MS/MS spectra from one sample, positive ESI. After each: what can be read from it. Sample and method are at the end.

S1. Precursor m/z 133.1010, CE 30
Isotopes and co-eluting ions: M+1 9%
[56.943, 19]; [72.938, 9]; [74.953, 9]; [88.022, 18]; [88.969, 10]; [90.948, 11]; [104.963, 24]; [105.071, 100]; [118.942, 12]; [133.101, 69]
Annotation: Composition C10H13+; not identified further. Eluted at 12.2 min.
Peak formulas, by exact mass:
  105.071 = C8H9+ loss of C2H4
  133.101 = precursor

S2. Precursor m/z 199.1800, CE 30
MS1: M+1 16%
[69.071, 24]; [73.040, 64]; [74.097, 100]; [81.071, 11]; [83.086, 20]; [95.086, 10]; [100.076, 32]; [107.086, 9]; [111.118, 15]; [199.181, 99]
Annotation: Ion C11H23N2O+, likely [M+H]+ of C11H22N2O; structure open. Eluted at 12.1 min.
Possible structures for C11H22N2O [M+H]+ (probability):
  3-cyclohexyl-1,1-diethylurea, CCN(CC)C(=O)NC1CCCCC1 (0.10)
  something else (0.90)
Peak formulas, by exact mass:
  69.071 = C5H9+ loss of C6H14N2O
  73.040 = C2H5N2O+ loss of C9H18
  74.097 = C4H12N+ loss of C7H11NO
  81.071 = C6H9+ loss of C5H14N2O
  83.086 = C6H11+ loss of C5H12N2O
  95.086 = C7H11+ loss of C4H12N2O
  100.076 = C5H10NO+ loss of C6H13N
  107.086 = C8H11+ loss of C3H12N2O
  111.118 = C8H15+ loss of C3H8N2O
  199.181 = precursor

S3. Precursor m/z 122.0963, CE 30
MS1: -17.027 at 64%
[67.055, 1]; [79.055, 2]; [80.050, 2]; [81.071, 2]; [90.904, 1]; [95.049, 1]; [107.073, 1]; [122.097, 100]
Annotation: Composition C8H12N+; not identified further. Eluted at 12.0 min.
Peak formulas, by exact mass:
  67.055 = C5H7+ loss of C3H5N
  79.055 = C6H7+ loss of C2H5N
  80.050 = C5H6N+ loss of C3H6
  81.071 = C6H9+ loss of C2H3N
  107.073 = C7H9N+•
  122.097 = precursor

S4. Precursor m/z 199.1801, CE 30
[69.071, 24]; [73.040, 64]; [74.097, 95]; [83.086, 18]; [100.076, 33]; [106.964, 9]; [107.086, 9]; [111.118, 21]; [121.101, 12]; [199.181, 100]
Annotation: Ion C11H23N2O+, likely [M+H]+ of C11H22N2O; structure open. Eluted at 12.3 min.
Possible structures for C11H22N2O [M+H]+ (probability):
  3-cyclohexyl-1,1-diethylurea, CCN(CC)C(=O)NC1CCCCC1 (0.10)
  something else (0.90)
Peak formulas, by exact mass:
  69.071 = C5H9+ loss of C6H14N2O
  73.040 = C2H5N2O+ loss of C9H18
  74.097 = C4H12N+ loss of C7H11NO
  83.086 = C6H11+ loss of C5H12N2O
  100.076 = C5H10NO+ loss of C6H13N
  107.086 = C8H11+ loss of C3H12N2O
  111.118 = C8H15+ loss of C3H8N2O
  121.101 = C9H13+ loss of C2H10N2O
  199.181 = precursor

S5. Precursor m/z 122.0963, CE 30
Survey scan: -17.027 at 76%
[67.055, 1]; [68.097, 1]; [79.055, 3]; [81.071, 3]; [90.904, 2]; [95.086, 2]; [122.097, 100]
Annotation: Composition C8H12N+; not identified further. Eluted at 12.4 min.
Peak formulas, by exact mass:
  67.055 = C5H7+ loss of C3H5N
  79.055 = C6H7+ loss of C2H5N
  81.071 = C6H9+ loss of C2H3N
  95.086 = C7H11+ loss of HCN
  122.097 = precursor

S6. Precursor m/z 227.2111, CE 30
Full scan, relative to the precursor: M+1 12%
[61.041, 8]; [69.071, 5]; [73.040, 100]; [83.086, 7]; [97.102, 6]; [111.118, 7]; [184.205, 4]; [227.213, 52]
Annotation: Composition C13H27N2O+; not identified further. Eluted at 12.0 min.
Peak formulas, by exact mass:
  69.071 = C5H9+ loss of C8H18N2O
  73.040 = C2H5N2O+ loss of C11H22
  83.086 = C6H11+ loss of C7H16N2O
  97.102 = C7H13+ loss of C6H14N2O
  111.118 = C8H15+ loss of C5H12N2O
  227.213 = precursor

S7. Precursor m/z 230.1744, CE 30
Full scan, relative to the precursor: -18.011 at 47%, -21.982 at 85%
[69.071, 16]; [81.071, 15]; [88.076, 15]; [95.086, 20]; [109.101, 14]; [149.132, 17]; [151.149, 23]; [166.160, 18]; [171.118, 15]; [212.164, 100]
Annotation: Composition C12H24NO3+; not identified further. Eluted at 12.2 min.
Peak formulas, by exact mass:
  69.071 = C5H9+ loss of C7H15NO3
  81.071 = C6H9+ loss of C6H15NO3
  95.086 = C7H11+ loss of C5H13NO3
  109.101 = C8H13+ loss of C4H11NO3
  149.132 = C11H17+ loss of CH7NO3
  151.149 = C11H19+ loss of CH5NO3
  166.160 = C11H20N+ loss of CH2O2 + H2O
  212.164 = C12H22NO2+ loss of H2O

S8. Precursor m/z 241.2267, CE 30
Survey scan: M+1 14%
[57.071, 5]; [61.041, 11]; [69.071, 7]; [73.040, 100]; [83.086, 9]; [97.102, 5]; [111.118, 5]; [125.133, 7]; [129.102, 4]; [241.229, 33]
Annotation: Ion C14H29N2O+, likely [M+H]+ of C14H28N2O; structure open. Eluted at 12.5 min.
Possible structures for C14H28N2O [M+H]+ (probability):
  4-undecylimidazolidin-2-one, CCCCCCCCCCCC1CNC(=O)N1 (0.08)
  5,5-dipentyl-1,3-diazinan-2-one, CCCCCC1(CCCCC)CNC(=O)NC1 (0.07)
  4,5,6-tri(propan-2-yl)-1,3-diazepan-2-one, CC(C)C1CNC(=O)NC(C(C)C)C1C(C)C (0.04)
  CCCCCC1(CCCCC)CCNC(=O)N1 (in silico) (0.03)
  something else (0.78)
Peak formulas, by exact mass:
  57.071 = C4H9+ loss of C10H20N2O
  69.071 = C5H9+ loss of C9H20N2O
  73.040 = C2H5N2O+ loss of C12H24
  83.086 = C6H11+ loss of C8H18N2O
  97.102 = C7H13+ loss of C7H16N2O
  111.118 = C8H15+ loss of C6H14N2O
  125.133 = C9H17+ loss of C5H12N2O
  129.102 = C6H13N2O+ loss of C8H16
  241.229 = precursor

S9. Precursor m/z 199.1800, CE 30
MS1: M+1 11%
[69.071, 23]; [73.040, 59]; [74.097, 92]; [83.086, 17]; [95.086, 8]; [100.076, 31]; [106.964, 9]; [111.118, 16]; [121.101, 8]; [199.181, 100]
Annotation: Ion C11H23N2O+, likely [M+H]+ of C11H22N2O; structure open. Eluted at 11.9 min.
Possible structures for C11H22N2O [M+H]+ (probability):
  3-cyclohexyl-1,1-diethylurea, CCN(CC)C(=O)NC1CCCCC1 (0.10)
  something else (0.90)
Peak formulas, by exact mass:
  69.071 = C5H9+ loss of C6H14N2O
  73.040 = C2H5N2O+ loss of C9H18
  74.097 = C4H12N+ loss of C7H11NO
  83.086 = C6H11+ loss of C5H12N2O
  95.086 = C7H11+ loss of C4H12N2O
  100.076 = C5H10NO+ loss of C6H13N
  111.118 = C8H15+ loss of C3H8N2O
  121.101 = C9H13+ loss of C2H10N2O
  199.181 = precursor

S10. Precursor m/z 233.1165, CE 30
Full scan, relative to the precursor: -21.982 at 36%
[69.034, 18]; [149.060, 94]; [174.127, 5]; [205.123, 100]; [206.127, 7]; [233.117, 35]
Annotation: Composition C14H17O3+; not identified further. Likely class: Organooxygen compounds. Eluted at 12.3 min.
Peak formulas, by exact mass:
  69.034 = C4H5O+ loss of C10H12O2
  149.060 = C9H9O2+ loss of C5H8O
  205.123 = C13H17O2+ loss of CO
  233.117 = precursor

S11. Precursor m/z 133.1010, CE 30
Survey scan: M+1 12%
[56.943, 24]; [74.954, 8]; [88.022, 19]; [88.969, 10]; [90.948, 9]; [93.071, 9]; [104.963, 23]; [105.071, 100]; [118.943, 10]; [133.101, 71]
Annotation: Composition C10H13+; not identified further. Eluted at 12.1 min.
Peak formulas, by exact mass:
  93.071 = C7H9+ loss of C3H4
  105.071 = C8H9+ loss of C2H4
  133.101 = precursor

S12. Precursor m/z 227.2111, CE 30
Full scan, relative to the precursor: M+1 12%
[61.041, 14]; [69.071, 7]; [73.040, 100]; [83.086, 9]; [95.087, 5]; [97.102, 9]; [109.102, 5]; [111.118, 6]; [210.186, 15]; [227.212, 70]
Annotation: Composition C13H27N2O+; not identified further. Eluted at 12.3 min.
Peak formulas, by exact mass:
  69.071 = C5H9+ loss of C8H18N2O
  73.040 = C2H5N2O+ loss of C11H22
  83.086 = C6H11+ loss of C7H16N2O
  95.087 = C7H11+ loss of C6H16N2O
  97.102 = C7H13+ loss of C6H14N2O
  109.102 = C8H13+ loss of C5H14N2O
  111.118 = C8H15+ loss of C5H12N2O
  210.186 = C13H24NO+ loss of NH3
  227.212 = precursor

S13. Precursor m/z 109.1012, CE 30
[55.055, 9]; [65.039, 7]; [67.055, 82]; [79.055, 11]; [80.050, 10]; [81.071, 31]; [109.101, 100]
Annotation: Composition C8H13+; not identified further. Eluted at 12.2 min.
Peak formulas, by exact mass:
  55.055 = C4H7+ loss of C4H6
  65.039 = C5H5+ loss of C3H8
  67.055 = C5H7+ loss of C3H6
  79.055 = C6H7+ loss of C2H6
  81.071 = C6H9+ loss of C2H4
  109.101 = precursor

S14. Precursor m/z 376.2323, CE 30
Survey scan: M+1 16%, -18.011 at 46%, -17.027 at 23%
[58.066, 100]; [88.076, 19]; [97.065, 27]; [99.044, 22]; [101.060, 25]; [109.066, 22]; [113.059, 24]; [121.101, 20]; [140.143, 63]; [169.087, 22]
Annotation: Composition C18H34NO7+; not identified further. Eluted at 12.4 min.
Peak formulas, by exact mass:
  97.065 = C6H9O+
  99.044 = C5H7O2+
  101.060 = C5H9O2+
  109.066 = C7H9O+
  113.059 = C6H9O2+
  121.101 = C9H13+
  169.087 = C9H13O3+

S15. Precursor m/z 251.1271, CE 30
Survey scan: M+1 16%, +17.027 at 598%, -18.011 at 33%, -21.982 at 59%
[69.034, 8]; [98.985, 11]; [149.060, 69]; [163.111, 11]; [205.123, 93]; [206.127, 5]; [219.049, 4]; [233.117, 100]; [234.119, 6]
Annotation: Ion C14H19O4+, likely [M+H]+ of C14H18O4; structure open. Likely class: Organooxygen compounds. Eluted at 12.3 min.
Possible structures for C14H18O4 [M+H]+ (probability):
  5-(4-ethoxyphenyl)-3-methyl-5-oxopentanoic acid, CCOc1ccc(C(=O)CC(C)CC(=O)O)cc1 (0.22)
  6-(4-ethoxyphenyl)-6-oxohexanoic acid, CCOc1ccc(C(=O)CCCCC(=O)O)cc1 (0.17)
  something else (0.61)
Peak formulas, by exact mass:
  69.034 = C4H5O+ loss of C10H14O3
  149.060 = C9H9O2+ loss of C5H10O2
  205.123 = C13H17O2+ loss of CH2O2
  233.117 = C14H17O3+ loss of H2O

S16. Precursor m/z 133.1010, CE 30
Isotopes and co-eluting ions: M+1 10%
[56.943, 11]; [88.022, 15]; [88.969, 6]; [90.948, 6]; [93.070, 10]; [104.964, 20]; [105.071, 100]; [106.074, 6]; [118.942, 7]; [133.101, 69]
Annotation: Composition C10H13+; not identified further. Eluted at 11.9 min.
Peak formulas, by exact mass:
  93.070 = C7H9+ loss of C3H4
  105.071 = C8H9+ loss of C2H4
  133.101 = precursor

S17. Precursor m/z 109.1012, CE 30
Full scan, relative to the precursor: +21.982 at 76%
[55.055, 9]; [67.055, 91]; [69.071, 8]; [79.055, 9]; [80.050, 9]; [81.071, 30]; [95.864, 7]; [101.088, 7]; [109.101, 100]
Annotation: Composition C8H13+; not identified further. Eluted at 12.0 min.
Peak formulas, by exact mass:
  55.055 = C4H7+ loss of C4H6
  67.055 = C5H7+ loss of C3H6
  69.071 = C5H9+ loss of C3H4
  79.055 = C6H7+ loss of C2H6
  81.071 = C6H9+ loss of C2H4
  109.101 = precursor

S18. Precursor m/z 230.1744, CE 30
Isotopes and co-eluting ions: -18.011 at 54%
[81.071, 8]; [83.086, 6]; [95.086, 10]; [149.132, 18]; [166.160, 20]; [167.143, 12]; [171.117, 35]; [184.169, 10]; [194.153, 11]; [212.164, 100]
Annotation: Ion C12H24NO3+, likely [M+H]+ of C12H23NO3; structure open. Likely class: Fatty Acyls. Eluted at 12.0 min.
Possible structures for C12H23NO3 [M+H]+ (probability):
  12-amino-12-oxododecanoic acid, NC(=O)CCCCCCCCCCC(=O)O (in silico) (0.21)
  something else (0.79)
Peak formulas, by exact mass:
  81.071 = C6H9+ loss of C6H15NO3
  83.086 = C6H11+ loss of C6H13NO3
  95.086 = C7H11+ loss of C5H13NO3
  166.160 = C11H20N+ loss of CH2O2 + H2O
  167.143 = C11H19O+ loss of CH5NO2
  184.169 = C11H22NO+ loss of CH2O2
  212.164 = C12H22NO2+ loss of H2O

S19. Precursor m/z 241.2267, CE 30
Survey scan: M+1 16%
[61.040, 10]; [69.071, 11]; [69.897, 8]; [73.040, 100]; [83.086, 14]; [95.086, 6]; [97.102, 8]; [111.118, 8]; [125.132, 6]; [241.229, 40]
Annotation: Ion C14H29N2O+, likely [M+H]+ of C14H28N2O; structure open. Eluted at 12.3 min.
Possible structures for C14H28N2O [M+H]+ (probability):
  4-undecylimidazolidin-2-one, CCCCCCCCCCCC1CNC(=O)N1 (0.08)
  5,5-dipentyl-1,3-diazinan-2-one, CCCCCC1(CCCCC)CNC(=O)NC1 (0.07)
  4,5,6-tri(propan-2-yl)-1,3-diazepan-2-one, CC(C)C1CNC(=O)NC(C(C)C)C1C(C)C (0.04)
  CCCCCC1(CCCCC)CCNC(=O)N1 (in silico) (0.03)
  something else (0.78)
Peak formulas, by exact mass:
  69.071 = C5H9+ loss of C9H20N2O
  73.040 = C2H5N2O+ loss of C12H24
  83.086 = C6H11+ loss of C8H18N2O
  95.086 = C7H11+ loss of C7H18N2O
  97.102 = C7H13+ loss of C7H16N2O
  111.118 = C8H15+ loss of C6H14N2O
  125.132 = C9H17+ loss of C5H12N2O
  241.229 = precursor

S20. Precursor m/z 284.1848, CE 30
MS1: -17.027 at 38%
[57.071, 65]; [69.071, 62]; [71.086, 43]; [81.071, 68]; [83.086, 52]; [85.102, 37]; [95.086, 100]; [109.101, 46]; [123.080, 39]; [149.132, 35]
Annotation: Composition C15H26NO4+; not identified further. Eluted at 11.9 min.
Peak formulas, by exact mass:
  57.071 = C4H9+
  69.071 = C5H9+
  71.086 = C5H11+
  81.071 = C6H9+
  83.086 = C6H11+
  85.102 = C6H13+ loss of C9H13NO4
  95.086 = C7H11+ loss of C8H15NO4
  109.101 = C8H13+ loss of C7H13NO4
  123.080 = C8H11O+ loss of C7H15NO3
  149.132 = C11H17+ loss of C4H9NO4

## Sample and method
Sample origin: Homo sapiens
Mass spectrometer: Agilent 6545 QTOF
Sample metadata: material: breast cancer cells; extract: 80% methanol; strain: MDA-MB-231; genotype: KDM2B knockdown (shKDM2B); chromatography: Reversed phase; Agilent InfityLab Poroshell 120 SB-C18 (100 x 2.1mm, 2.7um)
Data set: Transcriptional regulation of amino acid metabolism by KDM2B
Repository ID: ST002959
